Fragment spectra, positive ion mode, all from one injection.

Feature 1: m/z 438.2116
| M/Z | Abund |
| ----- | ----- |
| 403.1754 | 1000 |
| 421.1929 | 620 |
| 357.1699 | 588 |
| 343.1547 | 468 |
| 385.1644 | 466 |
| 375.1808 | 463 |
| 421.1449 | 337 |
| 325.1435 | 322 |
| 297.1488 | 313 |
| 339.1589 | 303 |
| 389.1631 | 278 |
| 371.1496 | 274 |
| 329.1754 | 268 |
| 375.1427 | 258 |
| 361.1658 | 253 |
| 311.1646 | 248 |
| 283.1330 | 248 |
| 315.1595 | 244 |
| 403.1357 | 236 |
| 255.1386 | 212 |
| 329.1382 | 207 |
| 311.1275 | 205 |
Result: C22H32NO8+; most likely C22H28O8 as [M+NH4]+. No structure assigned. Class: Prenol lipids. It comes off at 6.6 min.
Peak formulas, by exact mass: 255.1386: C17H19O2+ loss of C5H13NO6 | 297.1488: C19H21O3+ loss of C3H11NO5 | 311.1646: C20H23O3+ loss of C2H9NO5 | 315.1595: C19H23O4+ loss of C3H9NO4 | 325.1435: C20H21O4+ loss of C2H11NO4 | 329.1754: C20H25O4+ loss of C2H7NO4 | 343.1547: C20H23O5+ loss of C2H9NO3 | 357.1699: C21H25O5+ loss of CH7NO3 | 361.1658: C20H25O6+ loss of C2H7NO2 | 371.1496: C21H23O6+ loss of CH9NO2 | 375.1808: C21H27O6+ loss of CH5NO2 | 403.1754: C22H27O7+ loss of H2O + NH3

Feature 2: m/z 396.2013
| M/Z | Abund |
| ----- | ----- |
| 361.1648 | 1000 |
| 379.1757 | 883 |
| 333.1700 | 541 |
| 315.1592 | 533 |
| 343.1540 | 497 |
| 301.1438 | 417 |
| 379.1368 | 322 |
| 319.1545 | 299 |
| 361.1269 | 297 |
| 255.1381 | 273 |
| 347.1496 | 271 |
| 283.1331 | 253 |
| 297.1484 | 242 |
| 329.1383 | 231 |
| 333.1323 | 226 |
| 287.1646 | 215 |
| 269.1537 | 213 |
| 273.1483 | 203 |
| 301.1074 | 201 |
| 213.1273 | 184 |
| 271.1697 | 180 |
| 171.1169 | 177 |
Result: C20H30NO7+; most likely C20H26O7 as [M+NH4]+. No structure assigned. It comes off at 6.6 min.
Peak formulas, by exact mass: 171.1169: C13H15+ | 213.1273: C15H17O+ loss of C5H13NO6 | 255.1381: C17H19O2+ loss of C3H11NO5 | 269.1537: C18H21O2+ loss of C2H9NO5 | 271.1697: C18H23O2+ loss of C2H7NO5 | 273.1483: C17H21O3+ loss of C3H9NO4 | 283.1331: C18H19O3+ loss of C2H11NO4 | 287.1646: C18H23O3+ loss of C2H7NO4 | 297.1484: C19H21O3+ loss of CH9NO4 | 301.1074: C17H17O5+ loss of C3H13NO2 | 301.1438: C18H21O4+ loss of C2H9NO3 | 315.1592: C19H23O4+ loss of CH7NO3 | 319.1545: C18H23O5+ loss of C2H7NO2 | 329.1383: C19H21O5+ loss of CH9NO2 | 333.1700: C19H25O5+ loss of CH5NO2 | 343.1540: C20H23O5+ loss of 2 H2O + NH3 | 347.1496: C19H23O6+ loss of CH7NO | 361.1648: C20H25O6+ loss of H2O + NH3 | 379.1757: C20H27O7+ loss of NH3

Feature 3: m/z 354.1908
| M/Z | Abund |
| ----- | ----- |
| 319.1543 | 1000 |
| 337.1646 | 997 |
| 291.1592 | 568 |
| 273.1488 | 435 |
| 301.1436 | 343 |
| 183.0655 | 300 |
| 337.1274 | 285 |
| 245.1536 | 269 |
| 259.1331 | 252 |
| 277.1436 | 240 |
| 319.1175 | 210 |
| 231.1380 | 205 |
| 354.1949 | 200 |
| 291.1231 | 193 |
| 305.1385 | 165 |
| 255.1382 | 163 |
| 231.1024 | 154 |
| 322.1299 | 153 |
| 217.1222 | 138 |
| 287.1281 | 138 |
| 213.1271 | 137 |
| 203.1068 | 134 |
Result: C18H28NO6+; most likely C18H24O6 as [M+NH4]+. No structure assigned. It comes off at 6.7 min.
Peak formulas, by exact mass: 183.0655: C9H11O4+ loss of C9H17NO2 | 203.1068: C13H15O2+ loss of C5H13NO4 | 213.1271: C15H17O+ loss of C3H11NO5 | 217.1222: C14H17O2+ loss of C4H11NO4 | 231.1380: C15H19O2+ loss of C3H9NO4 | 245.1536: C16H21O2+ loss of C2H7NO4 | 255.1382: C17H19O2+ loss of CH9NO4 | 259.1331: C16H19O3+ loss of C2H9NO3 | 273.1488: C17H21O3+ loss of CH7NO3 | 277.1436: C16H21O4+ loss of C2H7NO2 | 287.1281: C17H19O4+ loss of CH9NO2 | 291.1231: C16H19O5+ loss of C2H9NO | 291.1592: C17H23O4+ loss of CH5NO2 | 301.1436: C18H21O4+ loss of 2 H2O + NH3 | 305.1385: C17H21O5+ loss of CH7NO | 319.1543: C18H23O5+ loss of H2O + NH3 | 337.1646: C18H25O6+ loss of NH3 | 354.1949: precursor

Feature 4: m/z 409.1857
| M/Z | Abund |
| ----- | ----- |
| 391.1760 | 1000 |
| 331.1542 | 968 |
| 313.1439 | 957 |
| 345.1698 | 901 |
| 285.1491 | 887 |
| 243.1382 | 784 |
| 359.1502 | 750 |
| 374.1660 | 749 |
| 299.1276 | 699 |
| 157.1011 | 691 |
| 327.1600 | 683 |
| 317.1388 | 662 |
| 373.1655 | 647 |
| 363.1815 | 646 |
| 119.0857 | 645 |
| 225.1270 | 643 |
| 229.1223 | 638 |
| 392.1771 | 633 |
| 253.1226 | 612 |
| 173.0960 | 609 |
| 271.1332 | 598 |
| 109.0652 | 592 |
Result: No annotation. It comes off at 6.7 min.

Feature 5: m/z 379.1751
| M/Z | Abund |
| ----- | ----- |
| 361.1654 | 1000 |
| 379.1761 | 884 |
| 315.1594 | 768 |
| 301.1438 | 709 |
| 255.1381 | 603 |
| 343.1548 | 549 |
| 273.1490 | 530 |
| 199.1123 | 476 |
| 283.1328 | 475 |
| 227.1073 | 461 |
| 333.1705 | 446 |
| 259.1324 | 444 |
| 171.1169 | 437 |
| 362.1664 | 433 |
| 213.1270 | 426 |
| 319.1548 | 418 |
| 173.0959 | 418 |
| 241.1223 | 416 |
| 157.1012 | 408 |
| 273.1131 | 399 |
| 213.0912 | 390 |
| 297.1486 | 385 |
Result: Ion formula C20H27O7+; adduct and structure open. It comes off at 6.7 min.
Peak formulas, by exact mass: 157.1012: C12H13+ | 171.1169: C13H15+ | 199.1123: C14H15O+ loss of C6H12O6 | 213.0912: C14H13O2+ loss of C6H14O5 | 213.1270: C15H17O+ loss of C5H10O6 | 227.1073: C15H15O2+ loss of C5H12O5 | 241.1223: C16H17O2+ loss of C4H10O5 | 255.1381: C17H19O2+ loss of C3H8O5 | 273.1131: C16H17O4+ loss of C4H10O3 | 273.1490: C17H21O3+ loss of C3H6O4 | 283.1328: C18H19O3+ loss of C2H8O4 | 297.1486: C19H21O3+ loss of CH6O4 | 301.1438: C18H21O4+ loss of C2H6O3 | 315.1594: C19H23O4+ loss of CH2O2 + H2O | 319.1548: C18H23O5+ loss of C2H4O2 | 333.1705: C19H25O5+ loss of CH2O2 | 343.1548: C20H23O5+ loss of 2 H2O | 361.1654: C20H25O6+ loss of H2O | 379.1761: precursor

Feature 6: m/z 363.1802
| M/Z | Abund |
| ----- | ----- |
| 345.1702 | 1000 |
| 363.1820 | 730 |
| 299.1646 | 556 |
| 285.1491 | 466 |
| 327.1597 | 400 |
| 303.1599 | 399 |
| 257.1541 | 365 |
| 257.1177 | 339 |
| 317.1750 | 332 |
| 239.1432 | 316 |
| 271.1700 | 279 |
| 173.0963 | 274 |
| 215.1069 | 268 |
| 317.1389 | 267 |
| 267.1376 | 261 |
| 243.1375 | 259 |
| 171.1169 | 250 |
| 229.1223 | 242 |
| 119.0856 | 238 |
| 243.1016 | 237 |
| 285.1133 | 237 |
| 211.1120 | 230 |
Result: Ion formula C20H27O6+; adduct and structure open. It comes off at 6.7 min.
Peak formulas, by exact mass: 119.0856: C9H11+ | 171.1169: C13H15+ loss of C7H12O6 | 211.1120: C15H15O+ loss of C5H12O5 | 215.1069: C14H15O2+ loss of C6H12O4 | 229.1223: C15H17O2+ loss of C5H10O4 | 239.1432: C17H19O+ loss of C3H8O5 | 243.1016: C15H15O3+ loss of C5H12O3 | 257.1177: C16H17O3+ loss of C4H10O3 | 257.1541: C17H21O2+ loss of C3H6O4 | 271.1700: C18H23O2+ loss of C2H4O4 | 285.1133: C17H17O4+ loss of C3H10O2 | 285.1491: C18H21O3+ loss of C2H6O3 | 299.1646: C19H23O3+ loss of CH2O2 + H2O | 303.1599: C18H23O4+ loss of C2H4O2 | 317.1389: C18H21O5+ loss of C2H6O | 317.1750: C19H25O4+ loss of CH2O2 | 327.1597: C20H23O4+ loss of 2 H2O | 345.1702: C20H25O5+ loss of H2O | 363.1820: precursor

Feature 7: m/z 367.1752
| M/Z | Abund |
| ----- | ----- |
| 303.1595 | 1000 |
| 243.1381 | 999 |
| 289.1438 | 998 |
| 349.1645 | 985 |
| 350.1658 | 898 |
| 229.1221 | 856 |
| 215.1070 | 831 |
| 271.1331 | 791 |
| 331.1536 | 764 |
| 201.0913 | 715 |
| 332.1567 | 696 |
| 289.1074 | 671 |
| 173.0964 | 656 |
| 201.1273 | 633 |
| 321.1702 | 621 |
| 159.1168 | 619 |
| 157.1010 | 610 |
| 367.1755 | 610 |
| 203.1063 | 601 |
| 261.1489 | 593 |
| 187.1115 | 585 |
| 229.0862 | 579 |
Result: Ion formula C19H27O7+; adduct and structure open. It comes off at 6.7 min.
Peak formulas, by exact mass: 157.1010: C12H13+ | 159.1168: C12H15+ | 187.1115: C13H15O+ loss of C6H12O6 | 201.0913: C13H13O2+ loss of C6H14O5 | 201.1273: C14H17O+ loss of C5H10O6 | 203.1063: C13H15O2+ loss of C6H12O5 | 215.1070: C14H15O2+ loss of C5H12O5 | 229.1221: C15H17O2+ loss of C4H10O5 | 243.1381: C16H19O2+ loss of C3H8O5 | 261.1489: C16H21O3+ loss of C3H6O4 | 271.1331: C17H19O3+ loss of C2H8O4 | 289.1074: C16H17O5+ loss of C3H10O2 | 289.1438: C17H21O4+ loss of C2H6O3 | 303.1595: C18H23O4+ loss of CH2O2 + H2O | 321.1702: C18H25O5+ loss of CH2O2 | 349.1645: C19H25O6+ loss of H2O | 367.1755: precursor

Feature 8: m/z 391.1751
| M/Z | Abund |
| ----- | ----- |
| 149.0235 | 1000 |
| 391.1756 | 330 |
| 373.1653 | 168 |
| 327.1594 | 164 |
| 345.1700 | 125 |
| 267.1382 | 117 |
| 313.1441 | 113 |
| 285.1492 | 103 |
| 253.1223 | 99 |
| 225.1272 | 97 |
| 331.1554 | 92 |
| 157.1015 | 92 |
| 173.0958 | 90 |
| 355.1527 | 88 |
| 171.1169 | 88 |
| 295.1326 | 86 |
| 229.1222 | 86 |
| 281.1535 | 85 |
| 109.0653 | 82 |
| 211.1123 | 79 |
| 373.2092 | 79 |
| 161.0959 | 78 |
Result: Ion formula C21H27O7+; adduct and structure open. It comes off at 6.8 min.
Peak formulas, by exact mass: 109.0653: C7H9O+ | 149.0235: C8H5O3+ | 157.1015: C12H13+ | 161.0959: C11H13O+ | 171.1169: C13H15+ | 211.1123: C15H15O+ loss of C6H12O6 | 225.1272: C16H17O+ loss of C5H10O6 | 229.1222: C15H17O2+ loss of C6H10O5 | 253.1223: C17H17O2+ loss of C4H10O5 | 267.1382: C18H19O2+ loss of C3H8O5 | 281.1535: C19H21O2+ loss of C2H6O5 | 285.1492: C18H21O3+ loss of C3H6O4 | 313.1441: C19H21O4+ loss of C2H6O3 | 327.1594: C20H23O4+ loss of CH2O2 + H2O | 331.1554: C19H23O5+ loss of C2H4O2 | 345.1700: C20H25O5+ loss of CH2O2 | 373.1653: C21H25O6+ loss of H2O | 391.1756: precursor

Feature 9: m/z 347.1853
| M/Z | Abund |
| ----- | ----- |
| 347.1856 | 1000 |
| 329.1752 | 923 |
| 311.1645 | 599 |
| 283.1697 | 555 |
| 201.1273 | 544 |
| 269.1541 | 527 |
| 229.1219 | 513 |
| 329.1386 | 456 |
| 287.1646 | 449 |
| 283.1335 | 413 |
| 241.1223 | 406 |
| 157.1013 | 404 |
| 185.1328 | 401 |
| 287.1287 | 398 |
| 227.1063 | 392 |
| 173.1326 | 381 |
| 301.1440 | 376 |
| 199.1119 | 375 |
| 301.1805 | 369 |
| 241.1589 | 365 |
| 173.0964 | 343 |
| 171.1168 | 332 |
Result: Ion formula C20H27O5+; adduct and structure open. It comes off at 6.8 min.
Peak formulas, by exact mass: 157.1013: C12H13+ loss of C8H14O5 | 171.1168: C13H15+ loss of C7H12O5 | 173.1326: C13H17+ loss of C7H10O5 | 185.1328: C14H17+ loss of C6H10O5 | 199.1119: C14H15O+ loss of C6H12O4 | 201.1273: C14H17O+ loss of C6H10O4 | 227.1063: C15H15O2+ loss of C5H12O3 | 241.1223: C16H17O2+ loss of C4H10O3 | 241.1589: C17H21O+ loss of C3H6O4 | 269.1541: C18H21O2+ loss of C2H6O3 | 283.1335: C18H19O3+ loss of C2H8O2 | 283.1697: C19H23O2+ loss of CH2O2 + H2O | 287.1287: C17H19O4+ loss of C3H8O | 287.1646: C18H23O3+ loss of C2H4O2 | 301.1440: C18H21O4+ loss of C2H6O | 301.1805: C19H25O3+ loss of CH2O2 | 311.1645: C20H23O3+ loss of 2 H2O | 329.1752: C20H25O4+ loss of H2O | 347.1856: precursor

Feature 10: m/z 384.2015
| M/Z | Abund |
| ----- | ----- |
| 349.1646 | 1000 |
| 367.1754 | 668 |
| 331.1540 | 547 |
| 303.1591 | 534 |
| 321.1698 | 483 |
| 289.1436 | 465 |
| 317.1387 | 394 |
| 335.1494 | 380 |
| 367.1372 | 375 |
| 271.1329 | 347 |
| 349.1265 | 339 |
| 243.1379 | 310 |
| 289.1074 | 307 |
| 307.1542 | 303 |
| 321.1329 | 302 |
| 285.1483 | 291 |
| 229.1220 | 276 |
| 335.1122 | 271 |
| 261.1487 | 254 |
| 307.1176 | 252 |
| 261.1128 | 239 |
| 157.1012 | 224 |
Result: C19H30NO7+; most likely C19H26O7 as [M+NH4]+. No structure assigned. It comes off at 6.8 min.
Peak formulas, by exact mass: 157.1012: C12H13+ | 243.1379: C16H19O2+ loss of C3H11NO5 | 261.1487: C16H21O3+ loss of C3H9NO4 | 271.1329: C17H19O3+ loss of C2H11NO4 | 285.1483: C18H21O3+ loss of CH9NO4 | 289.1074: C16H17O5+ loss of C3H13NO2 | 289.1436: C17H21O4+ loss of C2H9NO3 | 303.1591: C18H23O4+ loss of CH7NO3 | 307.1176: C16H19O6+ loss of C3H11NO | 307.1542: C17H23O5+ loss of C2H7NO2 | 317.1387: C18H21O5+ loss of CH9NO2 | 321.1698: C18H25O5+ loss of CH5NO2 | 331.1540: C19H23O5+ loss of 2 H2O + NH3 | 335.1494: C18H23O6+ loss of CH7NO | 349.1646: C19H25O6+ loss of H2O + NH3 | 367.1754: C19H27O7+ loss of NH3

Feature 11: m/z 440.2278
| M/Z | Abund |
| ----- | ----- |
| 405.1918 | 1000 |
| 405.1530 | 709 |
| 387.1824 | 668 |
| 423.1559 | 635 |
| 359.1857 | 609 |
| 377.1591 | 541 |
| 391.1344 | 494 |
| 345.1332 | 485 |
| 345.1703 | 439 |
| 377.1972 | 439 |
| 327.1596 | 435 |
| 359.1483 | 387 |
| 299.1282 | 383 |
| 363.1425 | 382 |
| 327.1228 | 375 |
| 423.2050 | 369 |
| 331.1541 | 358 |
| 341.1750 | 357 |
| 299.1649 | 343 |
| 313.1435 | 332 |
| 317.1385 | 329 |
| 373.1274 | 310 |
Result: C22H34NO8+; most likely C22H30O8 as [M+NH4]+. No structure assigned. It comes off at 6.8 min.
Peak formulas, by exact mass: 299.1649: C19H23O3+ loss of C3H11NO5 | 313.1435: C19H21O4+ loss of C3H13NO4 | 327.1228: C19H19O5+ loss of C3H15NO3 | 327.1596: C20H23O4+ loss of C2H11NO4 | 331.1541: C19H23O5+ loss of C3H11NO3 | 341.1750: C21H25O4+ loss of CH9NO4 | 345.1332: C19H21O6+ loss of C3H13NO2 | 345.1703: C20H25O5+ loss of C2H9NO3 | 359.1857: C21H27O5+ loss of CH7NO3 | 377.1972: C21H29O6+ loss of CH5NO2 | 387.1824: C22H27O6+ loss of 2 H2O + NH3 | 405.1918: C22H29O7+ loss of H2O + NH3

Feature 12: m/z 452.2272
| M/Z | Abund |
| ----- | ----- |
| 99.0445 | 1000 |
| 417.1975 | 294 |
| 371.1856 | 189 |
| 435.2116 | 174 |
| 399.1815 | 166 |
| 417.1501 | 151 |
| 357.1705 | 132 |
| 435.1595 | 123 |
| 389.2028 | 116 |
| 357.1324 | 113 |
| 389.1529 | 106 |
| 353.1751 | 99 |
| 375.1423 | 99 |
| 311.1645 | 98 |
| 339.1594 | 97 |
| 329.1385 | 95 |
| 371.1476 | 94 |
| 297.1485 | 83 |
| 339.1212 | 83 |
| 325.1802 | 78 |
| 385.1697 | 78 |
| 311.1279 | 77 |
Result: C23H34NO8+; most likely C23H30O8 as [M+NH4]+. No structure assigned. It comes off at 6.9 min.
Peak formulas, by exact mass: 99.0445: C5H7O2+ | 311.1645: C20H23O3+ loss of C3H11NO5 | 325.1802: C21H25O3+ loss of C2H9NO5 | 339.1594: C21H23O4+ loss of C2H11NO4 | 353.1751: C22H25O4+ loss of CH9NO4 | 357.1705: C21H25O5+ loss of C2H9NO3 | 371.1856: C22H27O5+ loss of CH7NO3 | 399.1815: C23H27O6+ loss of 2 H2O + NH3

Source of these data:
Source given for the study: environmental samples
Mass spectrometer: Q Exactive
Study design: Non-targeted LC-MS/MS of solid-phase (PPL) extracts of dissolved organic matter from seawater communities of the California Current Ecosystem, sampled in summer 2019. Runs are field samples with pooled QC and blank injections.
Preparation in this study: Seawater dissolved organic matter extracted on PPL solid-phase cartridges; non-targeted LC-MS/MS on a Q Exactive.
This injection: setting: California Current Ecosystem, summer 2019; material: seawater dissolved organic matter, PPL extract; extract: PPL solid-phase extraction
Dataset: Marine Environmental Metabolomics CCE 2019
